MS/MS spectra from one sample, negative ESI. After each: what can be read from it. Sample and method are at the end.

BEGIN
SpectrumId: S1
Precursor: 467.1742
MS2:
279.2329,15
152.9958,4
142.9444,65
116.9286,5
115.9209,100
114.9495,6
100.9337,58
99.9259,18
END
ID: No confident match or formula. Collision energy 27.5.

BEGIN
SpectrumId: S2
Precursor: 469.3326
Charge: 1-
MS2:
469.3326,100 <C30H45O4- precursor>
451.3203,1 <C30H43O3- (H2O lost)>
439.3222,1 <C29H43O3- (CH2O lost)>
423.3273,1 <C29H43O2- (CH2O2 lost)>
407.3333,3 <C29H43O- (CH2O3 lost)>
137.9683,1
99.8792,1
71.0862,1 <C5H11->
70.0066,1
70.0032,1
END
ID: Composition C30H45O4-; not identified further. Likely class: Prenol lipids. Estimated probability 1.00. Collision energy 27.5.

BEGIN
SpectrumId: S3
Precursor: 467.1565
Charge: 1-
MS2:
467.1554,10 <C22H27O11- precursor>
449.1456,9 <C22H25O10- (H2O lost)>
293.1032,4
245.0820,20 <C14H13O4->
191.0563,12 <C7H11O6->
178.0270,6
177.0193,23 <C9H5O4->
176.0116,100
173.0457,23 <C7H9O5->
148.0168,14
137.0246,8 <C7H5O3->
135.0457,5 <C8H7O2->
134.0376,10
133.0298,4 <C8H5O2->
111.0454,5 <C6H7O2->
104.0269,11 <C7H4O-•>
93.0347,30 <C6H5O->
88.9881,3
87.0089,6 <C3H3O3->
71.0138,4
67.0190,4 <C4H3O->
59.0138,28 <C2H3O2->
END
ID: Ion formula probably C22H27O11-. Estimated probability 0.81. Collision energy 27.5.

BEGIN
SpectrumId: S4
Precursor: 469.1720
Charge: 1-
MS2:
163.0767,85 <C10H11O2->
161.0454,5 <C6H9O5->
149.0559,3
148.0532,100 <C9H8O2-•>
125.0246,18 <C6H5O3->
113.0245,3
101.0246,15 <C4H5O3->
99.0453,39 <C5H7O2->
71.0139,5 <C3H3O2->
59.0139,11 <C2H3O2->
57.0346,63 <C3H5O->
END
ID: C22H29O11-; most likely C22H30O11 as [M-H]-. No structure assigned. Likely class: Saccharolipids. Estimated probability 1.00. Collision energy 27.5.
Chance of each structure for C22H30O11 [M-H]-: 0.15 C=CCc1ccc(OC2OC(COC(=O)CC(C)(O)CC(=O)O)C(O)C(O)C2O)c(OC)c1 (in silico); 0.85 not listed

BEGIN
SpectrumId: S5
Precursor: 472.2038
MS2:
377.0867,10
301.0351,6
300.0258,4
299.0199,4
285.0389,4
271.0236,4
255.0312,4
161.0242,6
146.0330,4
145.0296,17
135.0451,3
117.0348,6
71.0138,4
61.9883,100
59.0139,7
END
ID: Unassigned. Collision energy 27.5.

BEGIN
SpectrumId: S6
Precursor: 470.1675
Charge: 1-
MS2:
410.1746,5
161.0248,3
135.0453,4
133.0300,4 <C8H5O2->
132.0457,100 <C8H6NO->
115.0764,6 <C6H11O2->
115.0400,4 <C5H7O3->
101.0245,5 <C4H5O3->
89.0246,7 <C3H5O3->
85.0296,3
73.0294,3
71.0139,13 <C3H3O2->
61.9884,10
59.0138,24 <C2H3O2->
END
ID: Ion formula probably C21H28NO11-. Estimated probability 0.83. Collision energy 27.5.

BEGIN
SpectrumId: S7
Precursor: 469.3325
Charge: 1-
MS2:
469.3326,100 <C30H45O4- precursor>
425.3431,3 <C29H45O2- (CO2 lost)>
424.3287,1
423.3273,9 <C29H43O2- (CH2O2 lost)>
407.3333,2 <C29H43O- (CH2O3 lost)>
396.3029,1
395.2961,5 <C27H39O2- (C3H6O2 lost)>
379.3003,1 <C27H39O- (C3H6O3 lost)>
57.0345,1 <C3H5O->
END
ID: The ion is best explained as C30H45O4-. Collision energy 27.5.

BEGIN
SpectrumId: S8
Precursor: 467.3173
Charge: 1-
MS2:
467.3172,100 <C30H43O4- precursor>
424.3307,2
423.3268,20 <C29H43O2- (CO2 lost)>
421.3149,1
405.3152,2 <C29H41O- (CH2O3 lost)>
389.2843,1 <C28H37O- (C2H6O3 lost)>
139.0773,1 <C8H11O2->
127.0399,1 <C6H7O3->
83.0503,3 <C5H7O->
69.0346,1 <C4H5O->
57.0346,2 <C3H5O->
END
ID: Composition C30H43O4-; not identified further. Estimated probability 1.00. Collision energy 27.5.

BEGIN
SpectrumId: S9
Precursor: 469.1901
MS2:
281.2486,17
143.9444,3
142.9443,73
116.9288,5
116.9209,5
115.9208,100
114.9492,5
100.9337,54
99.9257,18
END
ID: Not annotated. Collision energy 27.5.

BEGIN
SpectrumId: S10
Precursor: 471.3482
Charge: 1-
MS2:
471.3479,100 <C30H47O4- precursor>
453.3378,5 <C30H45O3- (H2O lost)>
427.3579,11 <C29H47O2- (CO2 lost)>
410.3506,5
409.3476,42 <C29H45O- (CH2O3 lost)>
394.3199,3
393.3165,30 <C28H41O- (C2H6O3 lost)>
377.2852,5 <C27H37O- (C3H10O3 lost)>
123.0817,2 <C8H11O->
END
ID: Composition C30H47O4-; not identified further. Likely class: Prenol lipids. Estimated probability 1.00. Collision energy 27.5.

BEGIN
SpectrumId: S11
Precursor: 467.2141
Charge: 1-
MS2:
407.1920,30 <C18H31O10- (C2H4O2 lost)>
265.0931,4
205.0721,20 <C8H13O6->
191.0564,29 <C7H11O6->
179.0557,4 <C6H11O6->
173.0456,9 <C7H9O5->
163.0614,56 <C6H11O5->
145.0509,5 <C6H9O4->
143.0355,8 <C6H7O4->
134.0376,5
131.0353,7 <C5H7O4->
119.0352,12 <C4H7O4->
115.0403,9 <C5H7O3->
113.0245,5 <C5H5O3->
103.0402,16 <C4H7O3->
101.0246,41 <C4H5O3->
93.0347,12 <C6H5O->
89.0245,31 <C3H5O3->
87.0088,11 <C3H3O3->
85.0297,15 <C4H5O2->
83.0140,3
73.0296,29 <C3H5O2->
71.0139,31 <C3H3O2->
69.0862,8
59.0139,100 <C2H3O2->
END
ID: Composition C20H35O12-; not identified further. Likely class: Fatty Acyls. Estimated probability 1.00. Collision energy 27.5.

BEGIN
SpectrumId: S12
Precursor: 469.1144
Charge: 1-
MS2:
469.1164,4 <C24H21O10- precursor>
317.0664,4
315.0875,33 <C17H15O6->
290.0753,5
289.0721,100 <C15H13O6->
245.0822,14 <C14H13O4->
229.0865,3
205.0504,12 <C11H9O4->
203.0717,11 <C12H11O3->
188.0479,4
187.0405,5 <C11H7O3->
179.0347,9 <C9H7O4->
177.0192,17 <C9H5O4->
175.0401,5 <C10H7O3->
165.0197,5 <C8H5O4->
163.0405,6 <C9H7O3->
161.0608,5 <C10H9O2->
161.0246,4
159.0452,4
151.0402,16 <C8H7O3->
149.0246,4 <C8H5O3->
147.0453,4
137.0245,17 <C7H5O3->
135.0454,41 <C8H7O2->
133.0297,39 <C8H5O2->
125.0246,18 <C6H5O3->
123.0453,16 <C7H7O2->
121.0296,4
112.9882,35 <C4HO4->
109.0296,30 <C6H5O2->
105.0345,9 <C7H5O->
105.0195,4
97.0296,7 <C5H5O2->
95.0504,5 <C6H7O->
61.9883,4
59.0138,5 <C2H3O2->
END
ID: C24H21O10-; most likely C24H22O10 as [M-H]-. No structure assigned. Estimated probability 0.96. Collision energy 27.5.

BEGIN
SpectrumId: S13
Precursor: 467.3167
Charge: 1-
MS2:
467.3167,100 <C30H43O4- precursor>
423.3257,4
422.3145,11
421.3112,93 <C29H41O2- (CH2O2 lost)>
407.2957,5 <C28H39O2- (C2H4O2 lost)>
405.2801,4 <C28H37O2- (C2H6O2 lost)>
391.2642,7 <C27H35O2- (C3H8O2 lost)>
END
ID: Composition C30H43O4-; not identified further. Likely class: Prenol lipids. Estimated probability 1.00. Collision energy 27.5.

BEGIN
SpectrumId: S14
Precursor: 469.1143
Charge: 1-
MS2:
315.0876,29 <C17H15O6->
290.0753,7
289.0719,100 <C15H13O6->
245.0817,15 <C14H13O4->
205.0506,14 <C11H9O4->
203.0714,14 <C12H11O3->
195.0661,10 <C10H11O4->
188.0479,4
187.0401,5 <C11H7O3->
180.0426,6
179.0351,10 <C9H7O4->
165.0193,11 <C8H5O4->
164.0117,3
163.0399,5 <C9H7O3->
161.0605,5 <C10H9O2->
159.0453,3
151.0401,14 <C8H7O3->
149.0242,4 <C8H5O3->
139.0403,4 <C7H7O3->
137.0246,16 <C7H5O3->
135.0454,35 <C8H7O2->
133.0296,4
125.0246,12 <C6H5O3->
123.0454,17 <C7H7O2->
109.0295,28 <C6H5O2->
97.0294,6 <C5H5O2->
83.0138,4
END
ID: C24H21O10-; most likely C24H22O10 as [M-H]-. No structure assigned. Estimated probability 0.98. Collision energy 27.5.

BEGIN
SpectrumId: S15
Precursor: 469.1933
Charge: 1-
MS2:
409.1715,20 <C17H29O11- (C2H4O2 lost)>
409.0640,15
349.0453,4
341.0884,4
307.0821,21
275.0596,3
234.0541,8
195.0668,4
191.0564,18 <C7H11O6->
179.0348,20 <C9H7O4->
177.0198,7 <C9H5O4->
161.0241,6 <C9H5O3->
149.0457,95 <C5H9O5->
148.0407,7
137.0246,5 <C7H5O3->
135.0458,19 <C8H7O2->
133.0297,21 <C8H5O2->
131.0353,37 <C5H7O4->
122.0330,10
121.0297,22 <C7H5O2->
119.0352,7 <C4H7O4->
113.0246,10 <C5H5O3->
112.9878,13 <C4HO4->
109.0294,4
105.0351,5 <C7H5O->
101.0247,51 <C4H5O3->
97.0301,3
89.0246,92 <C3H5O3->
87.0090,8 <C3H3O3->
85.0297,11 <C4H5O2->
83.0140,4 <C4H3O2->
73.0296,12 <C3H5O2->
72.9933,4
71.0139,63 <C3H3O2->
61.9884,7
59.0139,100 <C2H3O2->
END
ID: Composition C19H33O13-; not identified further. Estimated probability 0.99. Collision energy 27.5.

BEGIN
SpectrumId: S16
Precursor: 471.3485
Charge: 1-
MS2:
471.3484,100 <C30H47O4- precursor>
432.5318,6
409.3483,12 <C29H45O- (CH2O3 lost)>
393.3166,14 <C28H41O- (C2H6O3 lost)>
193.1140,4
193.0714,4
105.1227,4
77.0473,5
END
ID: Composition C30H47O4-; not identified further. Estimated probability 0.92. Collision energy 27.5.

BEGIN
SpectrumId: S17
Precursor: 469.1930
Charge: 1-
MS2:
469.1918,16 <C19H33O13- precursor>
437.1682,10 <C18H29O12- (CH4O lost)>
409.1718,65 <C17H29O11- (C2H4O2 lost)>
293.0880,33 <C11H17O9->
277.1285,16 <C12H21O7->
233.0671,6 <C9H13O7->
205.0719,11 <C8H13O6->
191.0562,10 <C7H11O6->
187.0971,9 <C9H15O4->
161.0813,8 <C7H13O4->
161.0459,16 <C6H9O5->
149.0456,31 <C5H9O5->
147.0325,4
135.0455,4
132.0456,19
131.0353,19 <C5H7O4->
125.0246,17 <C6H5O3->
119.0351,5 <C4H7O4->
115.0766,63 <C6H11O2->
115.0401,4 <C5H7O3->
113.0244,21 <C5H5O3->
111.0089,4
101.0246,42 <C4H5O3->
99.0088,9 <C4H3O3->
97.0296,7 <C5H5O2->
89.0245,73 <C3H5O3->
87.0089,9 <C3H3O3->
85.0295,22 <C4H5O2->
83.0139,5 <C4H3O2->
81.0346,4
73.0295,19 <C3H5O2->
71.0139,100 <C3H3O2->
61.9882,5
59.0139,83 <C2H3O2->
57.0344,4 <C3H5O->
55.0188,5 <C3H3O->
END
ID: Composition C19H33O13-; not identified further. Likely class: Fatty Acyls. Estimated probability 0.99. Collision energy 27.5.

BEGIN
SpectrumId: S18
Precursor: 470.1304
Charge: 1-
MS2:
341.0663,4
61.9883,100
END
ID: Precursor ion composition C20H24NO12-; no structure assigned. Collision energy 27.5.

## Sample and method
Source given for the study: Clematis chinensis
Mass spectrometer: Q Exactive
Title: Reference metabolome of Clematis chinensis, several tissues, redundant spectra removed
